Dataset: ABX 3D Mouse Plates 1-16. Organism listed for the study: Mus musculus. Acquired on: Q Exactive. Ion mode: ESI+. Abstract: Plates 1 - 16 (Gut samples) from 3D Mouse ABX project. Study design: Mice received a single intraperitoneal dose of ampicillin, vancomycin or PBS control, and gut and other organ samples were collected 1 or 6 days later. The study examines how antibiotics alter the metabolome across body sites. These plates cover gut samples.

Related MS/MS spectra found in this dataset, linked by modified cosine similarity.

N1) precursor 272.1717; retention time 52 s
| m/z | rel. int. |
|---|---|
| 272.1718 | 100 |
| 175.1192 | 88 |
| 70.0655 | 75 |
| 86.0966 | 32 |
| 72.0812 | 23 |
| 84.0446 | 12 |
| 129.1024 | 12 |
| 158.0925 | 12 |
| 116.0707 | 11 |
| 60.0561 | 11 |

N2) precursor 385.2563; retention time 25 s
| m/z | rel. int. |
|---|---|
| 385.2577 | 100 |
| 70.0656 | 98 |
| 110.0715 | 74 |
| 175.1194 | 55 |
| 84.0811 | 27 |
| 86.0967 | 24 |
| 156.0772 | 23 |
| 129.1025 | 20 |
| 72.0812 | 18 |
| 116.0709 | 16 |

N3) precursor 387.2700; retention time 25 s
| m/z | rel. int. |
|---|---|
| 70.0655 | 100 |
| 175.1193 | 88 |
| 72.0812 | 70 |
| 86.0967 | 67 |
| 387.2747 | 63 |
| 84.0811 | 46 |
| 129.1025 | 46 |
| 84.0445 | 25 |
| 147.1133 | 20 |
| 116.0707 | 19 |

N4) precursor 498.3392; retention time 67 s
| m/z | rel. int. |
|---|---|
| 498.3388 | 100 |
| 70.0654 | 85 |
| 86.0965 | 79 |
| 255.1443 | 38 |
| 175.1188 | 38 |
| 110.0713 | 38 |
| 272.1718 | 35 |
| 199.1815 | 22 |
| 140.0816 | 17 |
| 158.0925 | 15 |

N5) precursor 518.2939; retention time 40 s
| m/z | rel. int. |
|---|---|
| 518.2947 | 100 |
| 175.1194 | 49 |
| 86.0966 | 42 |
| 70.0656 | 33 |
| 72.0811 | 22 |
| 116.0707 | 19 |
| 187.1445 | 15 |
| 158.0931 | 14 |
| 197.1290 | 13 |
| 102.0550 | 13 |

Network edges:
N2 - N1: 113.0846 (+C6H11NO)
N4 - N2: 113.0829 (+C6H11NO)
N3 - N1: 115.0983 (+C6H13NO)
N5 - N1: 246.1222 (+C10H18N2O5)

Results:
N2: Characteristic ions: 70.0656 pyrrolinium (proline/pyrrolidine immonium). [M+H]+ of C17H32N6O4; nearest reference CCC(C)C(N)C(=O)N1CCCC1C(=O)NC(CCCN=C(N)N)C(=O)O, or a close isomer.
N1: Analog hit: a known compound | CCC(C)C(N)C(=O)N1CCCC1C(=O)NC(CCCN=C(N)N)C(=O)O | [M+H]+ | delta -113.0841 | -C6H11NO. (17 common, 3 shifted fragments) Formula C11H21N5O3, [M+H]+. Suggests a leucine or isoleucine residue removed. The scaffold is a hypothesis.
N4: Likely formula C23H43N7O5 ([M+H]+, ion C23H44N7O5+). Likely class: Polypeptides.
N3: Fragment formulas: 175.1193 C6H15N4O2+, 72.0812 C4H10N+, 70.0655 C4H8N+. Level 3: related to the [M+H]+ ion of isoleucylarginine, CCC(C)C(N)C(=O)NC(CCCN=C(N)N)C(=O)O, with +C5H9NO (+99.0684 Da). (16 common, 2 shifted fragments) Likely C17H34N6O4, observed as [M+H]+. The link is tentative.
N5: Likely formula C21H39N7O8 ([M+H]+, ion C21H40N7O8+).
